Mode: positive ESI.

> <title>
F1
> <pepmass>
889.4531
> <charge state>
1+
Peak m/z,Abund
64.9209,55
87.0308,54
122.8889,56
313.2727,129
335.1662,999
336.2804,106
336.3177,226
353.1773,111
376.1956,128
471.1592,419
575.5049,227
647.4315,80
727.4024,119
No annotation. Observed at 8.6 min.

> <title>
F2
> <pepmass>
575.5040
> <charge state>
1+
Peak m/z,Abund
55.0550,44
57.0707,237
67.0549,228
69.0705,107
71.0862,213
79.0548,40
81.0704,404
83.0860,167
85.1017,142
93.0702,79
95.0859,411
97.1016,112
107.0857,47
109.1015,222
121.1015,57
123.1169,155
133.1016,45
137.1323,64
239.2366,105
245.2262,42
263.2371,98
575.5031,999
Composition C37H67O4+; not identified further. Likely class: Glycerolipids. (p = 1.00). Observed at 8.6 min.
Peak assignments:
m/z 575.5031 C37H67O4+ (precursor)
m/z 263.2371 C18H31O+
m/z 245.2262 C18H29+
m/z 239.2366 C16H31O+
m/z 137.1323 C10H17+
m/z 133.1016 C10H13+
m/z 123.1169 C9H15+
m/z 121.1015 C9H13+
m/z 109.1015 C8H13+
m/z 107.0857 C8H11+
m/z 97.1016 C7H13+
m/z 95.0859 C7H11+
m/z 93.0702 C7H9+
m/z 85.1017 C6H13+
m/z 83.0860 C6H11+
m/z 81.0704 C6H9+
m/z 79.0548 C6H7+
m/z 71.0862 C5H11+
m/z 69.0705 C5H9+
m/z 67.0549 C5H7+
m/z 57.0707 C4H9+
m/z 55.0550 C4H7+

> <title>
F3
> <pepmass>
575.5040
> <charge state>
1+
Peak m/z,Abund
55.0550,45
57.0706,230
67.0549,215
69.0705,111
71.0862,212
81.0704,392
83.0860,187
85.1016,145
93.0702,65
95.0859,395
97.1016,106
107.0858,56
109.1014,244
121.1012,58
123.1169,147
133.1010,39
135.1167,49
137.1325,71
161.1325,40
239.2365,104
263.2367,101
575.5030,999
Composition C37H67O4+; not identified further. Likely class: Glycerolipids. (p = 1.00). Observed at 8.5 min.
Peak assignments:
m/z 575.5030 C37H67O4+ (precursor)
m/z 263.2367 C18H31O+
m/z 161.1325 C12H17+
m/z 137.1325 C10H17+
m/z 135.1167 C10H15+
m/z 133.1010 C10H13+
m/z 123.1169 C9H15+
m/z 121.1012 C9H13+
m/z 109.1014 C8H13+
m/z 107.0858 C8H11+
m/z 97.1016 C7H13+
m/z 95.0859 C7H11+
m/z 93.0702 C7H9+
m/z 85.1016 C6H13+
m/z 83.0860 C6H11+
m/z 81.0704 C6H9+
m/z 71.0862 C5H11+
m/z 69.0705 C5H9+
m/z 67.0549 C5H7+
m/z 57.0706 C4H9+
m/z 55.0550 C4H7+

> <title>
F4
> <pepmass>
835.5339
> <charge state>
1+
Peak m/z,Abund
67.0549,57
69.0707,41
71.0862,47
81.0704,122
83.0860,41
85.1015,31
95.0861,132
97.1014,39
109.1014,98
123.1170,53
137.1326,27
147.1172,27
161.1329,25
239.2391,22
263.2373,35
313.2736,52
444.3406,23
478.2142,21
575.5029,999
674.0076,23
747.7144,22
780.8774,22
C43H80O13P+; most likely C43H79O13P as [M+H]+. No structure assigned. (p = 0.96). Observed at 8.5 min.
Peak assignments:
m/z 575.5029 C37H67O4+
m/z 313.2736 C19H37O3+
m/z 123.1170 C9H15+
m/z 109.1014 C8H13+
m/z 95.0861 C7H11+
m/z 83.0860 C6H11+
m/z 81.0704 C6H9+
m/z 71.0862 C5H11+
m/z 69.0707 C5H9+
m/z 67.0549 C5H7+

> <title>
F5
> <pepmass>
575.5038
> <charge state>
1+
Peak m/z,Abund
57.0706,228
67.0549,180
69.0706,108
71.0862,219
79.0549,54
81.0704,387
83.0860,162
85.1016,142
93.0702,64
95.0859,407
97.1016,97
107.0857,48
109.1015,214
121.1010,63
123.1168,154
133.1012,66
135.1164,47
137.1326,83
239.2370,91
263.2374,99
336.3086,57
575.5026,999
Composition C37H67O4+; not identified further. (p = 1.00). Observed at 8.6 min.
Peak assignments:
m/z 575.5026 C37H67O4+ (precursor)
m/z 263.2374 C18H31O+
m/z 239.2370 C16H31O+
m/z 137.1326 C10H17+
m/z 135.1164 C10H15+
m/z 133.1012 C10H13+
m/z 123.1168 C9H15+
m/z 121.1010 C9H13+
m/z 109.1015 C8H13+
m/z 107.0857 C8H11+
m/z 97.1016 C7H13+
m/z 95.0859 C7H11+
m/z 93.0702 C7H9+
m/z 85.1016 C6H13+
m/z 83.0860 C6H11+
m/z 81.0704 C6H9+
m/z 79.0549 C6H7+
m/z 71.0862 C5H11+
m/z 69.0706 C5H9+
m/z 67.0549 C5H7+
m/z 57.0706 C4H9+

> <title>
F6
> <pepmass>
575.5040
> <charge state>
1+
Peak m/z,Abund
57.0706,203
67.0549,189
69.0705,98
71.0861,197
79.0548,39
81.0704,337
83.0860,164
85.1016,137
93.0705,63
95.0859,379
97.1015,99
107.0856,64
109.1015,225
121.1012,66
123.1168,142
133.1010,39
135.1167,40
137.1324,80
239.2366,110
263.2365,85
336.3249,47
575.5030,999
Composition C37H67O4+; not identified further. Likely class: Glycerolipids. (p = 1.00). Observed at 8.6 min.
Peak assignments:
m/z 575.5030 C37H67O4+ (precursor)
m/z 263.2365 C18H31O+
m/z 239.2366 C16H31O+
m/z 137.1324 C10H17+
m/z 135.1167 C10H15+
m/z 133.1010 C10H13+
m/z 123.1168 C9H15+
m/z 121.1012 C9H13+
m/z 109.1015 C8H13+
m/z 107.0856 C8H11+
m/z 97.1015 C7H13+
m/z 95.0859 C7H11+
m/z 93.0705 C7H9+
m/z 85.1016 C6H13+
m/z 83.0860 C6H11+
m/z 81.0704 C6H9+
m/z 79.0548 C6H7+
m/z 71.0861 C5H11+
m/z 69.0705 C5H9+
m/z 67.0549 C5H7+
m/z 57.0706 C4H9+

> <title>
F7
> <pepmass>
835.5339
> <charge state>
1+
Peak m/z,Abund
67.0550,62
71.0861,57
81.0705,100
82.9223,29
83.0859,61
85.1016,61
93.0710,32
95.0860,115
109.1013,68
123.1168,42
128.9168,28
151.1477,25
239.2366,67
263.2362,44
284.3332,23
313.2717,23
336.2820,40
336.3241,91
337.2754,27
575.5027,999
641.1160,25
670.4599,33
C43H80O13P+; most likely C43H79O13P as [M+H]+. No structure assigned. Likely class: Glycerophospholipids. (p = 0.96). Observed at 8.5 min.
Peak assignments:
m/z 575.5027 C37H67O4+
m/z 239.2366 C16H31O+
m/z 123.1168 C9H15+
m/z 109.1013 C8H13+
m/z 95.0860 C7H11+
m/z 85.1016 C6H13+
m/z 83.0859 C6H11+
m/z 81.0705 C6H9+
m/z 71.0861 C5H11+
m/z 67.0550 C5H7+

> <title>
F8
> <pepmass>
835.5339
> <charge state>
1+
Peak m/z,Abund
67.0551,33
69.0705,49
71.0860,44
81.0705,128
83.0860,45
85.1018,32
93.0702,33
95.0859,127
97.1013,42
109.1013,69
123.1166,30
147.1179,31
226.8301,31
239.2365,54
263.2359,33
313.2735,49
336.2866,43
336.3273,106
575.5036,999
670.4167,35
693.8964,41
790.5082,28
C43H80O13P+; most likely C43H79O13P as [M+H]+. No structure assigned. Likely class: Glycerophospholipids. (p = 0.96). Observed at 8.6 min.
Peak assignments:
m/z 575.5036 C37H67O4+
m/z 313.2735 C19H37O3+
m/z 239.2365 C16H31O+
m/z 109.1013 C8H13+
m/z 97.1013 C7H13+
m/z 95.0859 C7H11+
m/z 83.0860 C6H11+
m/z 81.0705 C6H9+
m/z 71.0860 C5H11+
m/z 69.0705 C5H9+

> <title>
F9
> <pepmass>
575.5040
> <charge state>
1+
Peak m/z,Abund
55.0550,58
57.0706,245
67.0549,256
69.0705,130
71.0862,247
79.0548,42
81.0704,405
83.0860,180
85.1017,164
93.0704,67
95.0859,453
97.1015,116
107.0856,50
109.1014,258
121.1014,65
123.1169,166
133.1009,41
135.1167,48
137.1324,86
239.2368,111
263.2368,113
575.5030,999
Composition C37H67O4+; not identified further. Likely class: Glycerolipids. (p = 1.00). Observed at 8.5 min.
Peak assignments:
m/z 575.5030 C37H67O4+ (precursor)
m/z 263.2368 C18H31O+
m/z 239.2368 C16H31O+
m/z 137.1324 C10H17+
m/z 135.1167 C10H15+
m/z 133.1009 C10H13+
m/z 123.1169 C9H15+
m/z 121.1014 C9H13+
m/z 109.1014 C8H13+
m/z 107.0856 C8H11+
m/z 97.1015 C7H13+
m/z 95.0859 C7H11+
m/z 93.0704 C7H9+
m/z 85.1017 C6H13+
m/z 83.0860 C6H11+
m/z 81.0704 C6H9+
m/z 79.0548 C6H7+
m/z 71.0862 C5H11+
m/z 69.0705 C5H9+
m/z 67.0549 C5H7+
m/z 57.0706 C4H9+
m/z 55.0550 C4H7+

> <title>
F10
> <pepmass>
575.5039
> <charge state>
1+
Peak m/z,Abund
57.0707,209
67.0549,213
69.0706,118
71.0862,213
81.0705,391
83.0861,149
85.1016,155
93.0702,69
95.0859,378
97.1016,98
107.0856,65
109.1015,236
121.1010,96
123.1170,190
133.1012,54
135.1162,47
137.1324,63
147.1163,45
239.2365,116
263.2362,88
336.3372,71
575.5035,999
Composition C37H67O4+; not identified further. Likely class: Glycerolipids. (p = 1.00). Observed at 8.6 min.
Peak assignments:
m/z 575.5035 C37H67O4+ (precursor)
m/z 239.2365 C16H31O+
m/z 147.1163 C11H15+
m/z 137.1324 C10H17+
m/z 135.1162 C10H15+
m/z 133.1012 C10H13+
m/z 123.1170 C9H15+
m/z 121.1010 C9H13+
m/z 109.1015 C8H13+
m/z 107.0856 C8H11+
m/z 97.1016 C7H13+
m/z 95.0859 C7H11+
m/z 93.0702 C7H9+
m/z 85.1016 C6H13+
m/z 83.0861 C6H11+
m/z 81.0705 C6H9+
m/z 71.0862 C5H11+
m/z 69.0706 C5H9+
m/z 67.0549 C5H7+
m/z 57.0707 C4H9+

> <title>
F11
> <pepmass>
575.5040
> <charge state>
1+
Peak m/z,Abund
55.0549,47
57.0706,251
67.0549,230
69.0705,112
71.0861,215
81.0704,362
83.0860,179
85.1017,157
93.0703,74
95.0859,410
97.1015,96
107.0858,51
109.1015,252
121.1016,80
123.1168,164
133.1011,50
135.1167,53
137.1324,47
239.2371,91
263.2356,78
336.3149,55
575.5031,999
Composition C37H67O4+; not identified further. (p = 1.00). Observed at 8.6 min.
Peak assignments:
m/z 575.5031 C37H67O4+ (precursor)
m/z 239.2371 C16H31O+
m/z 137.1324 C10H17+
m/z 135.1167 C10H15+
m/z 133.1011 C10H13+
m/z 123.1168 C9H15+
m/z 121.1016 C9H13+
m/z 109.1015 C8H13+
m/z 107.0858 C8H11+
m/z 97.1015 C7H13+
m/z 95.0859 C7H11+
m/z 93.0703 C7H9+
m/z 85.1017 C6H13+
m/z 83.0860 C6H11+
m/z 81.0704 C6H9+
m/z 71.0861 C5H11+
m/z 69.0705 C5H9+
m/z 67.0549 C5H7+
m/z 57.0706 C4H9+
m/z 55.0549 C4H7+

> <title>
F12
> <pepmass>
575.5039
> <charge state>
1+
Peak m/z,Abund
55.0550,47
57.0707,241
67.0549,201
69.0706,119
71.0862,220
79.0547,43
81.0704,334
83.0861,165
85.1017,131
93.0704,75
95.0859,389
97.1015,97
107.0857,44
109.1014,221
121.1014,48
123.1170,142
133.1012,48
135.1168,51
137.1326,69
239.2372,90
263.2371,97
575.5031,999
Composition C37H67O4+; not identified further. Likely class: Glycerolipids. (p = 1.00). Observed at 8.6 min.
Peak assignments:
m/z 575.5031 C37H67O4+ (precursor)
m/z 263.2371 C18H31O+
m/z 239.2372 C16H31O+
m/z 137.1326 C10H17+
m/z 135.1168 C10H15+
m/z 133.1012 C10H13+
m/z 123.1170 C9H15+
m/z 121.1014 C9H13+
m/z 109.1014 C8H13+
m/z 107.0857 C8H11+
m/z 97.1015 C7H13+
m/z 95.0859 C7H11+
m/z 93.0704 C7H9+
m/z 85.1017 C6H13+
m/z 83.0861 C6H11+
m/z 81.0704 C6H9+
m/z 79.0547 C6H7+
m/z 71.0862 C5H11+
m/z 69.0706 C5H9+
m/z 67.0549 C5H7+
m/z 57.0707 C4H9+
m/z 55.0550 C4H7+

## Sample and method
Species: Styphnolobium japonicum
Instrument: Orbitrap Fusion
Setting: botanical garden, adult live plants
Data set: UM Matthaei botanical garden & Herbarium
